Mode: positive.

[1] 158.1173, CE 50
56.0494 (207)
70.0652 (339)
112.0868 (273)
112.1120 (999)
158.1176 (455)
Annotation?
Ion C8H16NO2+, likely [M+H]+ of C8H15NO2; structure open. Estimated probability 0.98. It comes off at 14.4 min.
Assigned peaks: 56.0494 = C3H6N+ loss of C5H10O2 | 70.0652 = C4H8N+ loss of C4H8O2 | 112.1120 = C7H14N+ loss of CH2O2 | 158.1176 = C8H16NO2+ (precursor)

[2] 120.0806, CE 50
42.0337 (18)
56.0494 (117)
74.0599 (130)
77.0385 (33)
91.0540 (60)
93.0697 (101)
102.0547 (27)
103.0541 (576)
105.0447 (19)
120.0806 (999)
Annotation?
Ion formula C8H10N+; adduct and structure open. May be an in-source fragment. Estimated probability 1.00. It comes off at 14.4 min.
Assigned peaks: 56.0494 = C3H6N+ loss of C5H4 | 77.0385 = C6H5+ loss of C2H5N | 91.0540 = C7H7+ loss of CH3N | 93.0697 = C7H9+ loss of HCN | 103.0541 = C8H7+ loss of NH3 | 120.0806 = C8H10N+ (precursor)

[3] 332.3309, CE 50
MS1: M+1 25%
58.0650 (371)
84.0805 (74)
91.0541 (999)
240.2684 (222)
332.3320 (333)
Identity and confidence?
Benzyl-dimethyl-tetradecylammonium, CCCCCCCCCCCCCC[N+](C)(C)Cc1ccccc1 or a close isomer (C23H42N, [M]+). Likely class: Benzene and substituted derivatives. Estimated probability 0.96. It comes off at 14.4 min.
Chance of each structure for C23H42N [M]+: Benzyl-dimethyl-tetradecylammonium, CCCCCCCCCCCCCC[N+](C)(C)Cc1ccccc1 (96%) | not listed (4%)
Assigned peaks: 58.0650 = C3H8N+ | 84.0805 = C5H10N+ | 91.0541 = C7H7+ | 240.2684 = C16H34N+ loss of C7H8 | 332.3320 = C23H42N+ (precursor)

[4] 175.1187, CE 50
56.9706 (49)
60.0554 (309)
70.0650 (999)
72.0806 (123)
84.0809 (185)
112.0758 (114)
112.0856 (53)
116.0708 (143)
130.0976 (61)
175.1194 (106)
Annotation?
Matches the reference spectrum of Arginine. Formula C6H14N4O2, ion [M+H]+, structure N=C(N)NCCCC(N)C(=O)O. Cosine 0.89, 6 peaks. It comes off at 14.4 min.
Assigned peaks: 70.0650 = C4H8N+ loss of C2H7N3O2 | 72.0806 = C4H10N+ loss of C2H5N3O2 | 116.0708 = C5H10NO2+ loss of CH5N3 | 130.0976 = C5H12N3O+ loss of CH3NO | 175.1194 = C6H15N4O2+ (precursor)

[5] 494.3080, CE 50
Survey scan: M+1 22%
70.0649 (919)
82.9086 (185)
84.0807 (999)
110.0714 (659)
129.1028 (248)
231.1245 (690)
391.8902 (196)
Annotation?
Ion C23H40N7O5+, likely [M+H]+ of C23H39N7O5; structure open. Likely class: Polypeptides. Estimated probability 0.98. It comes off at 14.4 min.
Chance of each structure for C23H39N7O5 [M+H]+: CCC(C)C(NC(=O)C1CCCN1C(=O)C(Cc1cnc[nH]1)NC(=O)C(N)CCCCN)C(=O)O (in silico) (6%) | CC(C)CC(NC(=O)C1CCCN1C(=O)C(Cc1cnc[nH]1)NC(=O)C(N)CCCCN)C(=O)O (in silico) (6%) | not listed (88%)
Assigned peaks: 70.0649 = C4H8N+ | 84.0807 = C5H10N+ | 110.0714 = C5H8N3+ | 129.1028 = C6H13N2O+ | 231.1245 = C12H15N4O+

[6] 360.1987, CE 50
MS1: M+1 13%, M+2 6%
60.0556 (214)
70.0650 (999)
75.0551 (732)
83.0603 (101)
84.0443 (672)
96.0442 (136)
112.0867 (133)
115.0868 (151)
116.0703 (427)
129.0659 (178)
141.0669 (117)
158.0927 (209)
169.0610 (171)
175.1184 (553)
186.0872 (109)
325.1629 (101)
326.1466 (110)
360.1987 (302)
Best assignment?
Ion C13H26N7O5+, likely [M+H]+ of C13H25N7O5; structure open. Likely class: Polypeptides. Estimated probability 1.00. It comes off at 14.5 min.
Chance of each structure for C13H25N7O5 [M+H]+: Gly-Gln-Arg, NCC(=O)NC(CCC(N)=O)C(=O)NC(CCCN=C(N)N)C(=O)O (46%) | not listed (54%)
Assigned peaks: 70.0650 = C4H8N+ | 75.0551 = C2H7N2O+ | 83.0603 = C4H7N2+ | 84.0443 = C4H6NO+ | 96.0442 = C5H6NO+ | 112.0867 = C5H10N3+ | 115.0868 = C5H11N2O+ | 116.0703 = C5H10NO2+ | 129.0659 = C5H9N2O2+ | 158.0927 = C6H12N3O2+ | 169.0610 = C7H9N2O3+ loss of C6H17N5O2 | 175.1184 = C6H15N4O2+ loss of C7H11N3O3 | 186.0872 = C7H12N3O3+ loss of C6H14N4O2 | 360.1987 = C13H26N7O5+ (precursor)

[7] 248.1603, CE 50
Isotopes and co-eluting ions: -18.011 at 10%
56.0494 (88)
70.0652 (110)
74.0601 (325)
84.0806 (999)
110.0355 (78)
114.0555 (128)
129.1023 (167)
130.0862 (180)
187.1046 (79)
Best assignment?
Ion C10H22N3O4+, likely [M+H]+ of C10H21N3O4; structure open. Estimated probability 0.94. It comes off at 14.5 min.
Assigned peaks: 56.0494 = C3H6N+ loss of C7H16N2O4 | 70.0652 = C4H8N+ loss of C6H14N2O4 | 74.0601 = C3H8NO+ loss of C7H14N2O3 | 84.0806 = C5H10N+ loss of C5H12N2O4 | 110.0355 = C4H4N3O+ loss of C6H18O3 | 114.0555 = C5H8NO2+ loss of C5H14N2O2 | 129.1023 = C6H13N2O+ loss of C4H9NO3 | 130.0862 = C6H12NO2+ loss of C4H10N2O2

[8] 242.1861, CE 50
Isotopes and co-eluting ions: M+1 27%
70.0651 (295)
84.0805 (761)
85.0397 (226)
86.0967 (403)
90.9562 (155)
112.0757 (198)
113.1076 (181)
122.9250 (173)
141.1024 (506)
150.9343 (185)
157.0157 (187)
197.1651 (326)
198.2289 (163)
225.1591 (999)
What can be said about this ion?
Ion C12H24N3O2+, likely [M+H]+ of C12H23N3O2; structure open. Estimated probability 0.70. It comes off at 14.5 min.
Chance of each structure for C12H23N3O2 [M+H]+: 3-(4-aminobutyl)-6-(2-methylpropyl)piperazine-2,5-dione, CC(C)CC1NC(=O)C(CCCCN)NC1=O (28%) | 3-(4-aminobutyl)-6-[(2S)-butan-2-yl]piperazine-2,5-dione, CCC(C)C1NC(=O)C(CCCCN)NC1=O (in silico) (10%) | not listed (62%)
Assigned peaks: 70.0651 = C4H8N+ loss of C8H16N2O2 | 84.0805 = C5H10N+ loss of C7H14N2O2 | 85.0397 = C3H5N2O+ loss of C9H19NO | 86.0967 = C5H12N+ loss of C7H12N2O2 | 112.0757 = C6H10NO+ loss of C6H14N2O | 113.1076 = C6H13N2+ loss of C6H11NO2 | 141.1024 = C7H13N2O+ loss of C5H11NO | 197.1651 = C11H21N2O+ loss of CH3NO | 225.1591 = C12H21N2O2+ loss of NH3

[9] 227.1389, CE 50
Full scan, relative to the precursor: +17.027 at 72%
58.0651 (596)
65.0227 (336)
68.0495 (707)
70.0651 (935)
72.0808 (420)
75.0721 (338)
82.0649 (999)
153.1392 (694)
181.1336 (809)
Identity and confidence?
Ion C11H19N2O3+, likely [M+H]+ of C11H18N2O3; structure open. Likely class: Carboxylic acids and derivatives. Estimated probability 0.96. It comes off at 14.5 min.
Chance of each structure for C11H18N2O3 [M+H]+: cyclo(L-Leu-L-4-Hyp), CC(C)CC1NC(=O)C2CC(O)CN2C1=O (12%) | CC(C)CC1NC(=O)C2C(O)CCN2C1=O (10%) | CCC(C)C1NC(=O)C2C(O)CCN2C1=O (7%) | CCC(C)C1NC(=O)C2CCC(O)N2C1=O (4%) | Staphyloamide A, CCC(C)C1NC(=O)C2(O)CCCN2C1=O (4%) | not listed (63%)
Assigned peaks: 58.0651 = C3H8N+ loss of C8H11NO3 | 65.0227 = CH5O3+ loss of C10H14N2 | 68.0495 = C4H6N+ loss of C7H13NO3 | 70.0651 = C4H8N+ loss of C7H11NO3 | 72.0808 = C4H10N+ loss of C7H9NO3 | 82.0649 = C5H8N+ loss of C6H11NO3 | 153.1392 = C9H17N2+ loss of C2H2O3 | 181.1336 = C10H17N2O+ loss of CH2O2

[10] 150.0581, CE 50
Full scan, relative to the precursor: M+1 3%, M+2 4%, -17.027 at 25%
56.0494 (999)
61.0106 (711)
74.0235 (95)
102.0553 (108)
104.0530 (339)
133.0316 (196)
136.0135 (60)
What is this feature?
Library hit: Methionine; C5H11NO2S; [M+H]+; CSCCC(N)C(=O)O. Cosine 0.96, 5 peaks. It comes off at 14.5 min.
Assigned peaks: 56.0494 = C3H6N+ loss of C2H6O2S | 61.0106 = C2H5S+ loss of C3H7NO2 | 102.0553 = C4H8NO2+ loss of CH4S | 104.0530 = C4H10NS+ loss of CH2O2 | 133.0316 = C5H9O2S+ loss of NH3

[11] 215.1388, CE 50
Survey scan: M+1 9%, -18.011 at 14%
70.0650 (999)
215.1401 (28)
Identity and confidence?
Ion formula C10H19N2O3+; adduct and structure open. Likely class: Carboxylic acids and derivatives. May be an in-source fragment. Estimated probability 1.00. It comes off at 14.5 min.
Assigned peaks: 70.0650 = C4H8N+ loss of C6H11NO3 | 215.1401 = C10H19N2O3+ (precursor)

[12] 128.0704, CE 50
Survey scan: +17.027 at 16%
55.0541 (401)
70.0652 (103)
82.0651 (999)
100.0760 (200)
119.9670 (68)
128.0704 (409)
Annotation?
Ion formula C6H10NO2+; adduct and structure open. Estimated probability 1.00. It comes off at 14.5 min.
Chance of each structure: O=C(O)C1=NCCCC1 as [M+H]+ (16%) | Isoguvacine, O=C(O)C1=CCNCC1 as [M+H]+ (7%) | O=C(O)C1CCC(O)CN1 as [M+H-H2O]+ (4%) | 4-Methylene-proline, C=C1CNC(C(=O)O)C1 as [M+H]+ (4%) | not listed (69%)
Assigned peaks: 55.0541 = C4H7+ loss of C2H3NO2 | 70.0652 = C4H8N+ loss of C2H2O2 | 82.0651 = C5H8N+ loss of CH2O2 | 100.0760 = C5H10NO+ loss of CO | 128.0704 = C6H10NO2+ (precursor)

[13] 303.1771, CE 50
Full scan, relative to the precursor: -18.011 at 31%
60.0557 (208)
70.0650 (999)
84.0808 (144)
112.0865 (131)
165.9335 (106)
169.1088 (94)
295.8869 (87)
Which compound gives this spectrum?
Ion formula C11H23N6O4+; adduct and structure open. Estimated probability 0.99. It comes off at 14.5 min.
Assigned peaks: 70.0650 = C4H8N+ | 84.0808 = C5H10N+ | 112.0865 = C5H10N3+ loss of C6H13N3O4 | 169.1088 = C7H13N4O+ loss of C4H10N2O3

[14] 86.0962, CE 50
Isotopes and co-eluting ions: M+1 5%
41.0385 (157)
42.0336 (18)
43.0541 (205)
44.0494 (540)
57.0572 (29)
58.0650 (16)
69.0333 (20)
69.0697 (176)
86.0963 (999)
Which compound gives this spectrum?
Ion formula C5H12N+; adduct and structure open. Estimated probability 1.00. It comes off at 14.5 min.
Assigned peaks: 41.0385 = C3H5+ loss of C2H7N | 43.0541 = C3H7+ loss of C2H5N | 44.0494 = C2H6N+ loss of C3H6 | 69.0697 = C5H9+ loss of NH3 | 86.0963 = C5H12N+ (precursor)

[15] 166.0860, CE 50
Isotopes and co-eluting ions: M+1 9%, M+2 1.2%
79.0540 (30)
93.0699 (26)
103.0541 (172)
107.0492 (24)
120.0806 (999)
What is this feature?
Level 2: Phenylalanine | C9H11NO2 | [M+H]+ | NC(Cc1ccccc1)C(=O)O. It comes off at 14.5 min.
Assigned peaks: 79.0540 = C6H7+ loss of C3H5NO2 | 93.0699 = C7H9+ loss of C2H3NO2 | 103.0541 = C8H7+ loss of CH5NO2 | 107.0492 = C7H7O+ loss of C2H5NO | 120.0806 = C8H10N+ loss of CH2O2

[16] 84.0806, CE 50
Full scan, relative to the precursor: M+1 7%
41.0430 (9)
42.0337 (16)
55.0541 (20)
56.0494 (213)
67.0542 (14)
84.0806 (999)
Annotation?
Ion formula C5H10N+; adduct and structure open. May be an in-source fragment. Estimated probability 1.00. It comes off at 14.5 min.
Assigned peaks: 42.0337 = C2H4N+ loss of C3H6 | 55.0541 = C4H7+ loss of CH3N | 56.0494 = C3H6N+ loss of C2H4 | 67.0542 = C5H7+ loss of NH3 | 84.0806 = C5H10N+ (precursor)

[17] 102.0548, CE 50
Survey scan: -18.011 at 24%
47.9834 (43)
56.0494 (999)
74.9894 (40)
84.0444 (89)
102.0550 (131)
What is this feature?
Ion formula C4H8NO2+; adduct and structure open. Likely class: Carboxylic acids and derivatives. May be an in-source fragment. Estimated probability 1.00. It comes off at 14.5 min.
Assigned peaks: 56.0494 = C3H6N+ loss of CH2O2 | 84.0444 = C4H6NO+ loss of H2O | 102.0550 = C4H8NO2+ (precursor)

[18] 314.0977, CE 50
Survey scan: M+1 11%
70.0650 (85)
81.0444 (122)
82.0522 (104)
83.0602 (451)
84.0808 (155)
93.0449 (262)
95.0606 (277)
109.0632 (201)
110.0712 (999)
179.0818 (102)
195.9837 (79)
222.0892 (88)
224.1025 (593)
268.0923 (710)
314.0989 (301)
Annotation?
Ion C12H16N3O7+, likely [M+H]+ of C12H15N3O7; structure open. Estimated probability 0.81. It comes off at 14.5 min.
Assigned peaks: 70.0650 = C4H8N+ | 81.0444 = C4H5N2+ | 83.0602 = C4H7N2+ | 84.0808 = C5H10N+ | 93.0449 = C5H5N2+ | 95.0606 = C5H7N2+ | 109.0632 = C5H7N3+• | 110.0712 = C5H8N3+ | 179.0818 = C9H11N2O2+ loss of C3H5NO5 | 224.1025 = C10H14N3O3+ loss of C2H2O4 | 268.0923 = C11H14N3O5+ loss of CH2O2 | 314.0989 = C12H16N3O7+ (precursor)

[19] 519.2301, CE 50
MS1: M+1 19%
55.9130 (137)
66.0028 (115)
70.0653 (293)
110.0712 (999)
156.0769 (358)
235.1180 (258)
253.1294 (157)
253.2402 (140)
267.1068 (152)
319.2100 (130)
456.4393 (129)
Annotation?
Ion C22H31N8O7+, likely [M+H]+ of C22H30N8O7; structure open. Likely class: Carboxylic acids and derivatives. Estimated probability 0.96. It comes off at 14.5 min.
Chance of each structure for C22H30N8O7 [M+H]+: NC(Cc1cnc[nH]1)C(=O)NC(CCC(=O)O)C(=O)N1CCCC1C(=O)NC(Cc1cnc[nH]1)C(=O)O (in silico) (8%) | NC(CCC(=O)O)C(=O)NC(Cc1cnc[nH]1)C(=O)N1CCCC1C(=O)NC(Cc1cnc[nH]1)C(=O)O (in silico) (5%) | NC(CCC(=O)NC(Cc1cnc[nH]1)C(=O)N1CCCC1C(=O)NC(Cc1cnc[nH]1)C(=O)O)C(=O)O (in silico) (3%) | not listed (84%)
Assigned peaks: 70.0653 = C4H8N+ | 110.0712 = C5H8N3+ | 156.0769 = C6H10N3O2+ | 253.1294 = C11H17N4O3+

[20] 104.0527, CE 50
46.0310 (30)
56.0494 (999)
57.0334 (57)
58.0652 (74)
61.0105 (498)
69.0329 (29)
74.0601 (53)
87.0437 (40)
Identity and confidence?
Ion formula C4H10NS+; adduct and structure open. May be an in-source fragment. Estimated probability 1.00. It comes off at 14.5 min.
Assigned peaks: 56.0494 = C3H6N+ loss of CH4S | 58.0652 = C3H8N+ loss of CH2S | 61.0105 = C2H5S+ loss of C2H5N

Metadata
Organism or sample type: Escherichia coli
Mass spectrometer: Thermo Orbitrap Exploris 240
Material: culture supernatant
Strain: clinical isolate
Dose: 4x MIC
Time: 0 h
Data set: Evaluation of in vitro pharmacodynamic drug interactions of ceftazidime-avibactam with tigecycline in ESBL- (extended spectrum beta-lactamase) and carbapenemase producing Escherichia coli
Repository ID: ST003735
